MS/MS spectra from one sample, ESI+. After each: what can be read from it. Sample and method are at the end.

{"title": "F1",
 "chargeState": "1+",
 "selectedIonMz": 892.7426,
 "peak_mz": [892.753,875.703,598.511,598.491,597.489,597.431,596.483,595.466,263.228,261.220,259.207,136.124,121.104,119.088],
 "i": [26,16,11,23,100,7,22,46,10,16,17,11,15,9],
 "assignment": ["","","C43H66O+•","","C39H65O4+","","C39H64O4+•","","","C18H29O+","C18H27O+","","",""]}
Result: Lipid: TG 54:8 (C57H94O6, [M+NH4]+). Retention time: 450 s. Collision energy 20.

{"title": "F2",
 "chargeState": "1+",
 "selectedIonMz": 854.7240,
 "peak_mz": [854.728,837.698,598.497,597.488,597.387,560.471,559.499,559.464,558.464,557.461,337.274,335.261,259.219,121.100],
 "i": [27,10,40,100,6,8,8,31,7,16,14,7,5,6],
 "assignment": ["C54H96NO6+ precursor","C54H93O6+ loss of NH3","C39H66O4+•","C39H65O4+","","C35H62NO4+","","","","","C21H37O3+","","",""]}
Result: Ion C54H96NO6+, likely [M+NH4]+ of C54H92O6; structure open. Class: Glycerolipids. Retention time: 450 s. Collision energy 20.

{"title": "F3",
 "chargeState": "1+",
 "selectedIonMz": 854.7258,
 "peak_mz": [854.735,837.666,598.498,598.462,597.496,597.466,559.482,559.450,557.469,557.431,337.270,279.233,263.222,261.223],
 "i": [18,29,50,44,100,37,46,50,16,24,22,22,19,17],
 "assignment": ["","","C39H66O4+•","C38H62O5+•","","","","","","","","C18H31O2+","C14H31O4+","C18H29O+"]}
Result: The ion is C54H96NO6+. Retention time: 451 s. Collision energy 20.

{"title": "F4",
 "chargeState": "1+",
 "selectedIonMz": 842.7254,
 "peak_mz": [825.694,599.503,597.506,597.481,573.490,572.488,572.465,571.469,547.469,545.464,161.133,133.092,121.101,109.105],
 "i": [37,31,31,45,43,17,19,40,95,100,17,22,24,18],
 "assignment": ["C53H93O6+ loss of NH3","C39H67O4+","C36H69O6+","","C37H65O4+","C33H66NO6+","C36H62NO4+","C37H63O4+","C35H63O4+","","C12H17+","","",""]}
Result: The ion is C53H96NO6+. Class: Glycerolipids. Retention time: 452 s. Collision energy 20.

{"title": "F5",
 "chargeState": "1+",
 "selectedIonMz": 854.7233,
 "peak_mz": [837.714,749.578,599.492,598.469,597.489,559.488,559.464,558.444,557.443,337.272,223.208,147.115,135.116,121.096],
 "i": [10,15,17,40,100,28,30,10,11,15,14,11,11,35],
 "assignment": ["","","","","C39H65O4+","","","","C35H59NO4+•","C21H37O3+","","","",""]}
Result: triacylglycerol; TG 51:6; C54H92O6; [M+NH4]+. Retention time: 452 s. Collision energy 20.

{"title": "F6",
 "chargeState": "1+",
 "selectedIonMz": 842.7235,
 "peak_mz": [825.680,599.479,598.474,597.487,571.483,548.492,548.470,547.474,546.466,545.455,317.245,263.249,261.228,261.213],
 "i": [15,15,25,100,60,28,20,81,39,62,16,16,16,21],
 "assignment": ["","","","C39H65O4+","","C31H66NO6+","C34H62NO4+","C35H63O4+","C35H62O4+•","C35H61O4+","C21H33O2+","","",""]}
Result: The ion is C53H96NO6+. Class: Glycerolipids. Retention time: 452 s. Collision energy 20.

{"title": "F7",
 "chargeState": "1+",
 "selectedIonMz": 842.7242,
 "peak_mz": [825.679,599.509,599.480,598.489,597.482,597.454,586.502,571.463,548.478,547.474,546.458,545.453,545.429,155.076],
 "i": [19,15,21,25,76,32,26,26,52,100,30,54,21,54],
 "assignment": ["","","","","","","C34H68NO6+","C36H61NO4+•","C35H64O4+•","C35H63O4+","","C35H61O4+","",""]}
Result: The ion is C53H96NO6+. Class: Glycerolipids. Retention time: 453 s. Collision energy 20.

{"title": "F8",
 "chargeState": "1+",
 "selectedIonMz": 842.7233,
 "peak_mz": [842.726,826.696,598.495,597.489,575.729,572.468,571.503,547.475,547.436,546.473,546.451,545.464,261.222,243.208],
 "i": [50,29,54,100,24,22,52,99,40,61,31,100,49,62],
 "assignment": ["C53H96NO6+ precursor","C52H92NO6+ loss of CH4","C39H66O4+•","C39H65O4+","","C36H62NO4+","","C35H63O4+","C34H59O5+","C31H64NO6+","C34H60NO4+","","C18H29O+",""]}
Result: The ion is C53H96NO6+. Class: Glycerolipids. Retention time: 453 s. Collision energy 20.

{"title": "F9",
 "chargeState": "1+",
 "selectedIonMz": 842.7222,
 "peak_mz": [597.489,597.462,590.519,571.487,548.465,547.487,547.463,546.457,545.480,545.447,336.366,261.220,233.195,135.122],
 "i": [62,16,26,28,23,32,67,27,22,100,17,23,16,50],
 "assignment": ["C39H65O4+","","","","","","C34H61NO4+•","","","C34H59NO4+•","","C18H29O+","",""]}
Result: The ion is C53H96NO6+. Class: Glycerolipids. Retention time: 454 s. Collision energy 20.

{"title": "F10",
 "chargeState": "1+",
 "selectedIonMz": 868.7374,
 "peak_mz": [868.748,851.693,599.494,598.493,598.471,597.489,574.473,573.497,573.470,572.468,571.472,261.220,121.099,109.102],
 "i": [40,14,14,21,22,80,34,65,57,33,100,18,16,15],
 "assignment": ["C55H98NO6+ precursor","","","","","C39H65O4+","","","","C36H62NO4+","C37H63O4+","C18H29O+","","C8H13+"]}
Result: The ion is C55H98NO6+. Retention time: 455 s. Collision energy 20.

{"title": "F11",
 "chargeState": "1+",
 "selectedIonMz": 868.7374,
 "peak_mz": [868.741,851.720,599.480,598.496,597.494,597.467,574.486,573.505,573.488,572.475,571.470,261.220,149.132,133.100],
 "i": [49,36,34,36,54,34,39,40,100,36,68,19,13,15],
 "assignment": ["C55H98NO6+ precursor","","","C39H66O4+•","","","C36H64NO4+","C34H69O6+","C37H65O4+","","C37H63O4+","C18H29O+","C11H17+","C10H13+"]}
Result: The ion is C55H98NO6+. Class: Glycerolipids. Retention time: 455 s. Collision energy 20.

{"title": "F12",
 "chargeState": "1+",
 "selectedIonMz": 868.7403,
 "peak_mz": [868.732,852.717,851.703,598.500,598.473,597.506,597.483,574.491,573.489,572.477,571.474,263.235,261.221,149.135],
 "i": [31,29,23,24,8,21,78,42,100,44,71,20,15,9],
 "assignment": ["C55H98NO6+ precursor","C55H96O6+•","","C39H66O4+•","","C36H69O6+","","","C37H65O4+","C37H64O4+•","C37H63O4+","","C18H29O+",""]}
Result: The ion is C55H98NO6+. Class: Glycerolipids. Retention time: 455 s. Collision energy 20.

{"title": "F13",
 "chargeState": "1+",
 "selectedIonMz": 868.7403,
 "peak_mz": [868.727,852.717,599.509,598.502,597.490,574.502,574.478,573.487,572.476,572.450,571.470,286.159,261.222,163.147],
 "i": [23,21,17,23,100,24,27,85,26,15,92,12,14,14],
 "assignment": ["","C55H96O6+•","","C35H68NO6+","C39H65O4+","C33H68NO6+","","C37H65O4+","C37H64O4+•","","C37H63O4+","C21H20N+","C18H29O+","C12H19+"]}
Result: The ion is C55H98NO6+. Retention time: 455 s. Collision energy 20.

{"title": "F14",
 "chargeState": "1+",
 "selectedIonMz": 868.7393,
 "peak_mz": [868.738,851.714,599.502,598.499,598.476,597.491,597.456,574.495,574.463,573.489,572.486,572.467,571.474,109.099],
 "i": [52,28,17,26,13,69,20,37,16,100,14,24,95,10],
 "assignment": ["C55H98NO6+ precursor","C55H95O6+ loss of NH3","C39H67O4+","C39H66O4+•","","C39H65O4+","C38H61O5+","","","C37H65O4+","C33H66NO6+","C36H62NO4+","C37H63O4+",""]}
Result: The ion is C55H98NO6+. Class: Glycerolipids. Retention time: 456 s. Collision energy 20.

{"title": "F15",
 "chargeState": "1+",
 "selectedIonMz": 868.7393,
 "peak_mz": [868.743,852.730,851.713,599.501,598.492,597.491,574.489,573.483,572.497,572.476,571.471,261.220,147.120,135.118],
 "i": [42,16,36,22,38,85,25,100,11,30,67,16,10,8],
 "assignment": ["C55H98NO6+ precursor","","C55H95O6+ loss of NH3","C39H67O4+","","C39H65O4+","","","","","C37H63O4+","C18H29O+","",""]}
Result: [M+NH4]+ of TG 52:6, C55H94O6 (rule-based lipid annotation). Retention time: 456 s. Collision energy 20.

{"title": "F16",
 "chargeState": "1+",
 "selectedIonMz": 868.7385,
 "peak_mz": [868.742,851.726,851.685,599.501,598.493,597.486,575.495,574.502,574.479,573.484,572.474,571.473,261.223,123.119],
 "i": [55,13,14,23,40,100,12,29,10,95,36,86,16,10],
 "assignment": ["C55H98NO6+ precursor","","","C39H67O4+","C39H66O4+•","C39H65O4+","","C33H68NO6+","","C37H65O4+","","C37H63O4+","C18H29O+",""]}
Result: The ion is C55H98NO6+. Class: Glycerolipids. Retention time: 456 s. Collision energy 20.

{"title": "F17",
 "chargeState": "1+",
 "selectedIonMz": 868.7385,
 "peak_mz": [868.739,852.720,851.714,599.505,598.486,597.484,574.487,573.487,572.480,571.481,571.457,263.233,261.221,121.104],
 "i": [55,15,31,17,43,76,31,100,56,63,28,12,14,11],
 "assignment": ["C55H98NO6+ precursor","","C55H95O6+ loss of NH3","C39H67O4+","C38H64NO4+","C39H65O4+","","C37H65O4+","C37H64O4+•","","C36H61NO4+•","","C18H29O+",""]}
Result: The ion is C55H98NO6+. Class: Glycerolipids. Retention time: 456 s. Collision energy 20.

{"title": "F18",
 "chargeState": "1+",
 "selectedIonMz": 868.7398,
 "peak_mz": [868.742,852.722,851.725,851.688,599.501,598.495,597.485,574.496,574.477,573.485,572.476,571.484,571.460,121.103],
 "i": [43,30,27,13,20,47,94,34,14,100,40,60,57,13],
 "assignment": ["C55H98NO6+ precursor","C55H96O6+•","","","","C39H66O4+•","C39H65O4+","C37H66O4+•","","C37H65O4+","","","C36H61NO4+•",""]}
Result: The ion is C55H98NO6+. Retention time: 457 s. Collision energy 20.

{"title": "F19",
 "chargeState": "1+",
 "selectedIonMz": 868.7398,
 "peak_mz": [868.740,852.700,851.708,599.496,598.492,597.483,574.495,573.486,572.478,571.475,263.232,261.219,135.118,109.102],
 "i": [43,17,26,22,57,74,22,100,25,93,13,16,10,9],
 "assignment": ["C55H98NO6+ precursor","","C55H95O6+ loss of NH3","","C39H66O4+•","","C37H66O4+•","C37H65O4+","","C37H63O4+","","","","C8H13+"]}
Result: [M+NH4]+ of TG 52:6, C55H94O6 (rule-based lipid annotation). Only the total of carbons and double bonds is known. Retention time: 457 s. Collision energy 20.

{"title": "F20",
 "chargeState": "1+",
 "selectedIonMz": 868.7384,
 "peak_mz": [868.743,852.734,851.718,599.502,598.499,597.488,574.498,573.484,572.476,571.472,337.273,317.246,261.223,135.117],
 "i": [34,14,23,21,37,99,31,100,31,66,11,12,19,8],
 "assignment": ["C55H98NO6+ precursor","","C55H95O6+ loss of NH3","C39H67O4+","C39H66O4+•","C39H65O4+","C37H66O4+•","C37H65O4+","","C37H63O4+","C21H37O3+","C21H33O2+","C18H29O+",""]}
Result: Lipid: TG 52:6 (C55H94O6, [M+NH4]+). Sum composition; the individual chains are not resolved. Retention time: 458 s. Collision energy 20.

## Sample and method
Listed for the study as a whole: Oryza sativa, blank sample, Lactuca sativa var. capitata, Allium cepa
MS platform: Waters Xevo G2 Q-Tof
Sample metadata: tissue: seed; organism: Persea americana
Study: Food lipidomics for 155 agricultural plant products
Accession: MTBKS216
